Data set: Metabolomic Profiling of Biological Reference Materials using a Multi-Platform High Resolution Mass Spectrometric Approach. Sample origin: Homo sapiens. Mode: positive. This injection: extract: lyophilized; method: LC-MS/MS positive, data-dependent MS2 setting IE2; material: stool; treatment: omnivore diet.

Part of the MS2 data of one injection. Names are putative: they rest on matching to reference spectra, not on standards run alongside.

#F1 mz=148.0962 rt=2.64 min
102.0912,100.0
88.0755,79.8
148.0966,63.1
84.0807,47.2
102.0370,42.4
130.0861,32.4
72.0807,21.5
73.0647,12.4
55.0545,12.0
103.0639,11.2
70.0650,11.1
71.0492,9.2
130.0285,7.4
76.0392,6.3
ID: The ion is C6H14NO3+. Likely class: Carboxylic acids and derivatives. Confidence 1.00.
Annotated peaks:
- 148.0966: C6H14NO3+ precursor
- 130.0861: C6H12NO2+ (H2O lost)
- 102.0912: C5H12NO+ (CH2O2 lost)
- 88.0755: C4H10NO+ (C2H4O2 lost)
- 84.0807: C5H10N+ (CH2O2 + H2O lost)
- 76.0392: C2H6NO2+ (C4H8O lost)
- 73.0647: C4H9O+ (C2H5NO2 lost)
- 72.0807: C4H10N+ (C2H4O3 lost)
- 71.0492: C4H7O+ (C2H7NO2 lost)
- 70.0650: C4H8N+ (C2H6O3 lost)
- 55.0545: C4H7+ (C2H7NO3 lost)

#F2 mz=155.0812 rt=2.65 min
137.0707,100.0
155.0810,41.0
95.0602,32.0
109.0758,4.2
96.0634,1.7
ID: C7H11N2O2+; most likely C7H10N2O2 as [M+H]+. No structure assigned. Confidence 0.98.
Annotated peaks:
- 155.0810: C7H11N2O2+ precursor
- 137.0707: C7H9N2O+ (H2O lost)
- 109.0758: C6H9N2+ (CH2O2 lost)
- 95.0602: C5H7N2+ (C2H4O2 lost)

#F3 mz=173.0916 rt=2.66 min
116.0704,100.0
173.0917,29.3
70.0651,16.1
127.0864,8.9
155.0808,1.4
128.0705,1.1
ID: [M+H]+ of C7H12N2O3: Glycyl-L-proline, NCC(=O)N1CCCC1C(=O)O, or an isomer much like it. Likely class: Carboxylic acids and derivatives. Confidence 0.90.
Annotated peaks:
- 173.0917: C7H13N2O3+ precursor
- 127.0864: C6H11N2O+ (CH2O2 lost)
- 116.0704: C5H10NO2+ (C2H3NO lost)
- 70.0651: C4H8N+
Chance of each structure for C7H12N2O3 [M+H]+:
- 0.90 Glycyl-L-proline, NCC(=O)N1CCCC1C(=O)O
- 0.10 something else

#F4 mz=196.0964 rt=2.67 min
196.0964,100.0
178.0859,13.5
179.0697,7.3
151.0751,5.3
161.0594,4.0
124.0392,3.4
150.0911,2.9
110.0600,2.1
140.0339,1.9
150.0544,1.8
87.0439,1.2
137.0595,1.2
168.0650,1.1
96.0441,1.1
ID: The ion is C10H14NO3+. Confidence 1.00.
Annotated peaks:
- 196.0964: C10H14NO3+ precursor
- 179.0697: C10H11O3+ (NH3 lost)
- 178.0859: C10H12NO2+ (H2O lost)
- 168.0650: C8H10NO3+ (C2H4 lost)
- 161.0594: C10H9O2+ (H2O + NH3 lost)
- 151.0751: C9H11O2+ (CH3NO lost)
- 150.0911: C9H12NO+ (CH2O2 lost)
- 150.0544: C8H8NO2+ (C2H6O lost)
- 140.0339: C6H6NO3+ (C4H8 lost)
- 137.0595: C8H9O2+ (C2H5NO lost)
- 124.0392: C6H6NO2+ (C4H8O lost)
- 110.0600: C6H8NO+ (C4H6O2 lost)
- 96.0441: C5H6NO+
- 87.0439: C4H7O2+

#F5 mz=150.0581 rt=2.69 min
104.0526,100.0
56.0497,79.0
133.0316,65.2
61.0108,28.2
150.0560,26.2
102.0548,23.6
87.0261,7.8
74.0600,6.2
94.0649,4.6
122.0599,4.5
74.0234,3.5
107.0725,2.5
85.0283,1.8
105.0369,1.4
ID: Putatively Methionine (C5H11NO2S, [M+H]+): CSCCC(N)C(=O)O.
Annotated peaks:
- 133.0316: C5H9O2S+ (NH3 lost)
- 105.0369: C4H9OS+ (CH3NO lost)
- 104.0526: C4H10NS+ (CH2O2 lost)
- 102.0548: C4H8NO2+ (CH4S lost)
- 87.0261: C4H7S+ (CH5NO2 lost)
- 85.0283: C4H5O2+ (CH7NS lost)
- 74.0600: C3H8NO+ (C2H4OS lost)
- 74.0234: C2H4NO2+ (C3H8S lost)
- 61.0108: C2H5S+ (C3H7NO2 lost)
- 56.0497: C3H6N+ (C2H6O2S lost)

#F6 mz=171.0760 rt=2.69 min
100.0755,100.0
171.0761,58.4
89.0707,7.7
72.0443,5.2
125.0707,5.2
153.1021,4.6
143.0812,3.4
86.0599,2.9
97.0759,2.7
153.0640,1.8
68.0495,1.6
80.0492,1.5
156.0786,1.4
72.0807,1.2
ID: C7H11N2O3+; most likely C7H10N2O3 as [M+H]+. No structure assigned. Confidence 0.75.
Annotated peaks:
- 171.0761: C7H11N2O3+ precursor
- 125.0707: C6H9N2O+ (CH2O2 lost)
- 100.0755: C5H10NO+ (C2HNO2 lost)
- 89.0707: C3H9N2O+ (C4H2O2 lost)
- 72.0443: C3H6NO+ (C4H5NO2 lost)

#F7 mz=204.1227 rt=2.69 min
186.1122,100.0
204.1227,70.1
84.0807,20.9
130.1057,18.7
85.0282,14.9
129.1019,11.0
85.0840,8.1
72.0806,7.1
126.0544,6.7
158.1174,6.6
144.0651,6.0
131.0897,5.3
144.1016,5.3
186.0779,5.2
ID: The ion is C9H18NO4+. Confidence 0.99.
Annotated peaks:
- 204.1227: C9H18NO4+ precursor
- 186.1122: C9H16NO3+ (H2O lost)
- 158.1174: C8H16NO2+ (CH2O2 lost)
- 144.1016: C7H14NO2+ (C2H4O2 lost)
- 144.0651: C6H10NO3+ (C3H8O lost)
- 126.0544: C6H8NO2+ (C3H10O2 lost)
- 85.0282: C4H5O2+
- 84.0807: C5H10N+
- 72.0806: C4H10N+

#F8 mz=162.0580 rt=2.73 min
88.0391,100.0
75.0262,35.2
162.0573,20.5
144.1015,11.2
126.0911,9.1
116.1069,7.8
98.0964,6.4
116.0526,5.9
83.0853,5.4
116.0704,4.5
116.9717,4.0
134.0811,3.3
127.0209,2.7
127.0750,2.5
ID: The ion is C6H12NO2S+. Confidence 0.99.
Annotated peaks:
- 162.0573: C6H12NO2S+ precursor
- 116.0704: C5H10NO2+ (CH2S lost)
- 116.0526: C5H10NS+ (CH2O2 lost)
- 98.0964: C6H12N+ (O2S lost)
- 88.0391: C3H6NO2+ (C3H6S lost)
- 83.0853: C6H11+ (HNO2S lost)
- 75.0262: C3H7S+ (C3H5NO2 lost)

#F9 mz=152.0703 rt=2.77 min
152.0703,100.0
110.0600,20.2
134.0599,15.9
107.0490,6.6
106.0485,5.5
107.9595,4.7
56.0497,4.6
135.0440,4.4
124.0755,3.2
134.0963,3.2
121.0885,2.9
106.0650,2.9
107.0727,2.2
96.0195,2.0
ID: The ion is C8H10NO2+. Confidence 1.00.
Annotated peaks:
- 152.0703: C8H10NO2+ precursor
- 135.0440: C8H7O2+ (NH3 lost)
- 134.0599: C8H8NO+ (H2O lost)
- 124.0755: C7H10NO+ (CO lost)
- 110.0600: C6H8NO+ (C2H2O lost)
- 107.0727: C7H9N+•
- 107.0490: C7H7O+ (CH3NO lost)
- 106.0650: C7H8N+ (CH2O2 lost)
- 56.0497: C3H6N+ (C5H4O2 lost)

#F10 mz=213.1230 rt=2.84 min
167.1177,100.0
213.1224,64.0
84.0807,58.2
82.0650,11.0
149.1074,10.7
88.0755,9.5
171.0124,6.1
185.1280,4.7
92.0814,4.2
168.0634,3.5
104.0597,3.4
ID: C10H17N2O3+; most likely C10H16N2O3 as [M+H]+. No structure assigned. Confidence 0.89.
Annotated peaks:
- 213.1224: C10H17N2O3+ precursor
- 185.1280: C9H17N2O2+ (CO lost)
- 167.1177: C9H15N2O+ (CH2O2 lost)
- 149.1074: C9H13N2+ (CH2O2 + H2O lost)
- 88.0755: C4H10NO+
- 84.0807: C5H10N+
- 82.0650: C5H8N+

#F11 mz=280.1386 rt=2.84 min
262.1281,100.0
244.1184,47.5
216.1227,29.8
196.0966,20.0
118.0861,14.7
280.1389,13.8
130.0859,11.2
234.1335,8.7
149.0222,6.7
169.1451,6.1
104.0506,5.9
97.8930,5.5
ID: C11H22NO7+; most likely C11H21NO7 as [M+H]+. No structure assigned. Likely class: Carboxylic acids and derivatives. Confidence 0.98.
Annotated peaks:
- 280.1389: C11H22NO7+ precursor
- 262.1281: C11H20NO6+ (H2O lost)
- 244.1184: C11H18NO5+ (2 H2O lost)
- 234.1335: C10H20NO5+ (CH2O2 lost)
- 216.1227: C10H18NO4+ (CH2O2 + H2O lost)
- 196.0966: C10H14NO3+ (CH8O4 lost)
- 149.0222: C8H5O3+
- 130.0859: C6H12NO2+
- 118.0861: C5H12NO2+
Chance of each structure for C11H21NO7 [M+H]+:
- 0.10 CC(C)C(NCC(=O)C(O)C(O)C(O)CO)C(=O)O
- 0.08 N-(1-Deoxy-1-fructosyl)valine, CC(C)C(NCC1(O)OC(CO)C(O)C1O)C(=O)O
- 0.08 N-(1-deoxy-fructopyranos-1-yl)-valine betaine, CC(C)C(NCC1(O)OCC(O)C(O)C1O)C(=O)O
- 0.74 something else

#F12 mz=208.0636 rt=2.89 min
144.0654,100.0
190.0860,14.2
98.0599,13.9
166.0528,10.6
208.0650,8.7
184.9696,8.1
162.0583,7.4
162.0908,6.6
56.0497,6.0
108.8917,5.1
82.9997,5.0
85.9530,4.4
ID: C7H14NO4S+; most likely C7H13NO4S as [M+H]+. No structure assigned. Confidence 0.96.
Annotated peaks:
- 208.0650: C7H14NO4S+ precursor
- 166.0528: C5H12NO3S+ (C2H2O lost)
- 162.0583: C6H12NO2S+ (CH2O2 lost)
- 144.0654: C6H10NO3+ (CH4OS lost)
- 98.0599: C5H8NO+
- 56.0497: C3H6N+
Chance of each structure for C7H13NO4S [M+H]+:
- 0.23 N-Acetylmethionine sulfoxide, CC(=O)NC(CCS(C)=O)C(=O)O
- 0.77 something else

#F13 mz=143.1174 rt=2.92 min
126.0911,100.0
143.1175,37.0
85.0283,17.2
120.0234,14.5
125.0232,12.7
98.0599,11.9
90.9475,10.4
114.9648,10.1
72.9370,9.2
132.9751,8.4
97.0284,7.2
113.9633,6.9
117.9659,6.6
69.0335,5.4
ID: The ion is C7H15N2O+. Confidence 1.00.
Annotated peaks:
- 143.1175: C7H15N2O+ precursor
- 126.0911: C7H12NO+ (NH3 lost)
- 98.0599: C5H8NO+ (C2H7N lost)
- 69.0335: C4H5O+ (C3H10N2 lost)
Chance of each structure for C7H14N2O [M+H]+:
- 0.08 N-(3-aminopropyl)-2-methylprop-2-enamide, C=C(C)C(=O)NCCCN
- 0.06 N-(3-aminopropyl)cyclopropanecarboxamide, NCCCNC(=O)C1CC1
- 0.86 something else

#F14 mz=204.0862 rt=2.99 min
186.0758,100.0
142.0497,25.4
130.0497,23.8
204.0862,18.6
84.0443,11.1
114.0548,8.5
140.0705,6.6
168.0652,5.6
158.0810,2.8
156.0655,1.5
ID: The ion is C8H14NO5+. Confidence 1.00.
Annotated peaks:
- 204.0862: C8H14NO5+ precursor
- 186.0758: C8H12NO4+ (H2O lost)
- 168.0652: C8H10NO3+ (2 H2O lost)
- 142.0497: C6H8NO3+ (C2H6O2 lost)
- 140.0705: C7H10NO2+ (CH2O2 + H2O lost)
- 130.0497: C5H8NO3+ (C3H6O2 lost)
- 114.0548: C5H8NO2+ (C3H6O3 lost)
- 84.0443: C4H6NO+

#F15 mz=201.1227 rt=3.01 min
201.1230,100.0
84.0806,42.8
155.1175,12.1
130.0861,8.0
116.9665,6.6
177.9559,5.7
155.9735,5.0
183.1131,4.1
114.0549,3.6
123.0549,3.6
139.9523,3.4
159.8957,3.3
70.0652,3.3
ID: C9H17N2O3+; most likely C9H16N2O3 as [M+H]+. No structure assigned. Confidence 0.75.
Annotated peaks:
- 201.1230: C9H17N2O3+ precursor
- 183.1131: C9H15N2O2+ (H2O lost)
- 155.1175: C8H15N2O+ (CH2O2 lost)
- 130.0861: C6H12NO2+ (C3H5NO lost)
- 123.0549: C6H7N2O+ (C3H10O2 lost)
- 114.0549: C5H8NO2+ (C4H9NO lost)
- 84.0806: C5H10N+
- 70.0652: C4H8N+
Chance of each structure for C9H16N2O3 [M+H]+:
- 0.10 2-(piperidine-2-carbonylamino)propanoic acid, CC(NC(=O)C1CCCCN1)C(=O)O
- 0.90 something else

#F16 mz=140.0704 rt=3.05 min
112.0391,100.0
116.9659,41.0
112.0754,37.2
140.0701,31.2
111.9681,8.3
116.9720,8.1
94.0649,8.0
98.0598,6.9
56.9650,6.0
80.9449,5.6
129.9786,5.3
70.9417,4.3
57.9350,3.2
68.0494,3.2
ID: The ion is C7H10NO2+. Confidence 0.96.
Annotated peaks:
- 140.0701: C7H10NO2+ precursor
- 112.0754: C6H10NO+ (CO lost)
- 112.0391: C5H6NO2+ (C2H4 lost)
- 98.0598: C5H8NO+ (C2H2O lost)
- 94.0649: C6H8N+ (CH2O2 lost)

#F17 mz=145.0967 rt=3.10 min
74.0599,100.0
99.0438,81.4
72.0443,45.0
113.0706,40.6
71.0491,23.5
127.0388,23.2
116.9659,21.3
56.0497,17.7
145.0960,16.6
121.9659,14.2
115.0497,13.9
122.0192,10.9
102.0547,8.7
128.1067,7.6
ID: The ion is C6H13N2O2+. Confidence 0.99.
Annotated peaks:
- 145.0960: C6H13N2O2+ precursor
- 115.0497: C4H7N2O2+ (C2H6 lost)
- 113.0706: C5H9N2O+ (CH4O lost)
- 102.0547: C4H8NO2+ (C2H5N lost)
- 99.0438: C5H7O2+ (CH6N2 lost)
- 74.0599: C3H8NO+ (C3H5NO lost)
- 72.0443: C3H6NO+ (C3H7NO lost)
- 71.0491: C4H7O+ (C2H6N2O lost)
- 56.0497: C3H6N+ (C3H7NO2 lost)

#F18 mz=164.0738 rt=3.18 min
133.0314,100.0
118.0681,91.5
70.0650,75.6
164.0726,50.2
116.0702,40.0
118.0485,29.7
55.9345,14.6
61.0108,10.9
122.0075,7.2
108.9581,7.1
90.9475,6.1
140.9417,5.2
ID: The ion is C6H14NO2S+. Confidence 1.00.
Annotated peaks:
- 164.0726: C6H14NO2S+ precursor
- 133.0314: C5H9O2S+ (CH5N lost)
- 118.0681: C5H12NS+ (CH2O2 lost)
- 116.0702: C5H10NO2+ (CH4S lost)
- 70.0650: C4H8N+ (C2H6O2S lost)
- 61.0108: C2H5S+

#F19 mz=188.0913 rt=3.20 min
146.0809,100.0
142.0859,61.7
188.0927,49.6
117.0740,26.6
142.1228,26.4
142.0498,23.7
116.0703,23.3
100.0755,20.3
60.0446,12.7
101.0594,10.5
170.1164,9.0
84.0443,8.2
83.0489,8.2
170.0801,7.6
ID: C8H14NO4+; most likely C8H13NO4 as [M+H]+. No structure assigned. Confidence 0.89.
Annotated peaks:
- 188.0927: C8H14NO4+ precursor
- 170.0801: C8H12NO3+ (H2O lost)
- 146.0809: C6H12NO3+ (C2H2O lost)
- 142.0859: C7H12NO2+ (CH2O2 lost)
- 142.0498: C6H8NO3+ (C2H6O lost)
- 116.0703: C5H10NO2+ (C3H4O2 lost)
- 101.0594: C5H9O2+ (C3H5NO2 lost)
- 100.0755: C5H10NO+ (C3H4O3 lost)
- 84.0443: C4H6NO+
- 83.0489: C5H7O+
- 60.0446: C2H6NO+
Chance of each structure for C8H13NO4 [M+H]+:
- 0.08 5-(acetamidomethyl)oxolane-2-carboxylic acid, CC(=O)NCC1CCC(C(=O)O)O1
- 0.04 6-acetamido-2-oxohexanoic acid, CC(=O)NCCCCC(=O)C(=O)O
- 0.88 something else

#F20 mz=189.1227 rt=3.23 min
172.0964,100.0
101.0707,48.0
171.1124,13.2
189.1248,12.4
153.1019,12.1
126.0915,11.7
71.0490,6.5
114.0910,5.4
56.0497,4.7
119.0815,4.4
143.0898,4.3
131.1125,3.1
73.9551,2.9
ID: C8H17N2O3+; most likely C8H16N2O3 as [M+H]+. No structure assigned. Confidence 0.97.
Annotated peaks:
- 189.1248: C8H17N2O3+ precursor
- 172.0964: C8H14NO3+ (NH3 lost)
- 171.1124: C8H15N2O2+ (H2O lost)
- 153.1019: C8H13N2O+ (2 H2O lost)
- 126.0915: C7H12NO+ (CH5NO2 lost)
- 119.0815: C4H11N2O2+ (C4H6O lost)
- 114.0910: C6H12NO+ (C2H5NO2 lost)
- 101.0707: C4H9N2O+ (C4H8O2 lost)
- 71.0490: C4H7O+
- 56.0497: C3H6N+
Chance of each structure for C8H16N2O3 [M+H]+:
- 0.17 4-amino-2-(butanoylamino)butanoic acid, CCCC(=O)NC(CCN)C(=O)O (in silico)
- 0.83 something else

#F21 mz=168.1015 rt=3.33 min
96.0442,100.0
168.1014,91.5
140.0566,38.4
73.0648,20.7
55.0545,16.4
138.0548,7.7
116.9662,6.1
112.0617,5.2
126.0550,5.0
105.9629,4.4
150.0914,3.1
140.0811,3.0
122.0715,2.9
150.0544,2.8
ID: C9H14NO2+; most likely C9H13NO2 as [M+H]+. No structure assigned. Confidence 0.98.
Annotated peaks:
- 168.1014: C9H14NO2+ precursor
- 138.0548: C7H8NO2+ (C2H6 lost)
- 126.0550: C6H8NO2+ (C3H6 lost)
- 96.0442: C5H6NO+ (C4H8O lost)
- 73.0648: C4H9O+ (C5H5NO lost)
- 55.0545: C4H7+
Chance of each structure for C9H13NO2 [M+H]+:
- 0.08 CC1C(O)CC2C=CNC(=O)C21
- 0.03 CCC(O)COc1ccccn1 (in silico)
- 0.89 something else

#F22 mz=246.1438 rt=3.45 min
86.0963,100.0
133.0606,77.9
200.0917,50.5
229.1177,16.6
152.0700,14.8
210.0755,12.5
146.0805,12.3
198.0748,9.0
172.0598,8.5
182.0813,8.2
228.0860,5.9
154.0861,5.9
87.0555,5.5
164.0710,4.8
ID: C10H20N3O4+; most likely C10H19N3O4 as [M+H]+. No structure assigned. Confidence 0.94.
Annotated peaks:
- 229.1177: C10H17N2O4+ (NH3 lost)
- 200.0917: C9H14NO4+ (CH6N2 lost)
- 182.0813: C9H12NO3+ (CH8N2O lost)
- 172.0598: C7H10NO4+ (C3H10N2 lost)
- 164.0710: C9H10NO2+ (CH10N2O2 lost)
- 154.0861: C8H12NO2+ (C2H8N2O2 lost)
- 152.0700: C8H10NO2+ (C2H10N2O2 lost)
- 146.0805: C6H12NO3+
- 133.0606: C4H9N2O3+
- 87.0555: C3H7N2O+
- 86.0963: C5H12N+
Chance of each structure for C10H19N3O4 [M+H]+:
- 0.09 leucylasparagine, CC(C)CC(N)C(=O)NC(CC(N)=O)C(=O)O
- 0.04 Ile-Asn, CCC(C)C(N)C(=O)NC(CC(N)=O)C(=O)O
- 0.87 something else

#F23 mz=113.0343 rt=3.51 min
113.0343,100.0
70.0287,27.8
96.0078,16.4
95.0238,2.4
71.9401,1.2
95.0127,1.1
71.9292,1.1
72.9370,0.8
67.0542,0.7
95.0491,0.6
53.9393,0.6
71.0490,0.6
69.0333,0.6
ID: C4H4N2O2, seen as [M+H]+. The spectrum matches Uracil, [nH]1ccc(=O)[nH]c1=O (MSI level 2).
Annotated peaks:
- 113.0343: C4H5N2O2+ precursor
- 96.0078: C4H2NO2+ (NH3 lost)
- 95.0238: C4H3N2O+ (H2O lost)
- 70.0287: C3H4NO+ (HNCO lost)

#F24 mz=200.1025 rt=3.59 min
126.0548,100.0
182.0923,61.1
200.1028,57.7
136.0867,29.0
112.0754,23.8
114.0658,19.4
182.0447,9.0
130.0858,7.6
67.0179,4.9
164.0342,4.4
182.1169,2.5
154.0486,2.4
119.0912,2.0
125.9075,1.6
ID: The ion is C8H14N3O3+. Confidence 0.98.
Annotated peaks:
- 200.1028: C8H14N3O3+ precursor
- 182.0923: C8H12N3O2+ (H2O lost)
- 136.0867: C7H10N3+ (CH2O2 + H2O lost)
- 130.0858: C6H12NO2+ (C2H2N2O lost)
- 126.0548: C6H8NO2+ (C2H6N2O lost)
- 114.0658: C4H8N3O+ (C4H6O2 lost)
- 112.0754: C6H10NO+ (C2H4N2O2 lost)
- 67.0179: C4H3O+

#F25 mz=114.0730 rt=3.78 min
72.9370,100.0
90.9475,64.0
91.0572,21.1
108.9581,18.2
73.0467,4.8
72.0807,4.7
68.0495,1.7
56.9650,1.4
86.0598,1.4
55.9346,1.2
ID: Unknown.

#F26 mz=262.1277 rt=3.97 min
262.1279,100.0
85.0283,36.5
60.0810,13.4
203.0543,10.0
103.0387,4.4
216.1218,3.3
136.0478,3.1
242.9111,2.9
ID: Level 3: CAR 4:1;O2 | C11H19NO6 | [M+H]+.
Annotated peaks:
- 262.1279: C11H20NO6+ precursor
- 216.1218: C10H18NO4+ (CH2O2 lost)
- 203.0543: C8H11O6+ (C3H9N lost)
- 103.0387: C4H7O3+
- 85.0283: C4H5O2+
- 60.0810: C3H10N+

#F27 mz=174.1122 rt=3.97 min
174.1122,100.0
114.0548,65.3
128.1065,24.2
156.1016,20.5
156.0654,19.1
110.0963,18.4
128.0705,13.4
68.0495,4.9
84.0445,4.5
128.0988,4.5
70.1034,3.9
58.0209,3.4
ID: C8H16NO3+; most likely C8H15NO3 as [M+H]+. No structure assigned. Confidence 0.96.
Annotated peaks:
- 174.1122: C8H16NO3+ precursor
- 156.1016: C8H14NO2+ (H2O lost)
- 128.1065: C7H14NO+ (CH2O2 lost)
- 128.0705: C6H10NO2+ (C2H6O lost)
- 114.0548: C5H8NO2+ (C3H8O lost)
- 110.0963: C7H12N+ (CH2O2 + H2O lost)
- 84.0445: C4H6NO+ (C4H10O2 lost)
- 68.0495: C4H6N+

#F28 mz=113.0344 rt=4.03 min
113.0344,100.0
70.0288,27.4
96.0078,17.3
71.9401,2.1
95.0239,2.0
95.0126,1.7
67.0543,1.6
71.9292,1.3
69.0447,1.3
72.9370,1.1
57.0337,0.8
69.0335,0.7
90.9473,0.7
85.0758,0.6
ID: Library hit: Uracil; C4H4N2O2; [M+H]+; O=c1cc[nH]c(=O)[nH]1.
Annotated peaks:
- 113.0344: C4H5N2O2+ precursor
- 96.0078: C4H2NO2+ (NH3 lost)
- 95.0239: C4H3N2O+ (H2O lost)
- 70.0288: C3H4NO+ (HNCO lost)
- 69.0447: C3H5N2+ (CO2 lost)

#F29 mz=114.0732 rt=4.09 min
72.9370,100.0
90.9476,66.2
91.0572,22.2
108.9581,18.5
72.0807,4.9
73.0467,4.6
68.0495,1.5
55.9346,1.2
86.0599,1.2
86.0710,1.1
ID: Unassigned.

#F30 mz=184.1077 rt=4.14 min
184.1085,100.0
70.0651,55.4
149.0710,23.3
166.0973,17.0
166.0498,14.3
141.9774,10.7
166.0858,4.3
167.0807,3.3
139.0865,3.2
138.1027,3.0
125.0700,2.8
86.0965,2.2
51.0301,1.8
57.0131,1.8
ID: The ion is C8H14N3O2+. Confidence 1.00.
Annotated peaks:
- 184.1085: C8H14N3O2+ precursor
- 167.0807: C8H11N2O2+ (NH3 lost)
- 166.0973: C8H12N3O+ (H2O lost)
- 149.0710: C8H9N2O+ (H2O + NH3 lost)
- 139.0865: C7H11N2O+ (CH3NO lost)
- 138.1027: C7H12N3+ (CH2O2 lost)
- 125.0700: C6H9N2O+ (C2H5NO lost)
- 86.0965: C5H12N+ (C3H2N2O2 lost)
- 70.0651: C4H8N+
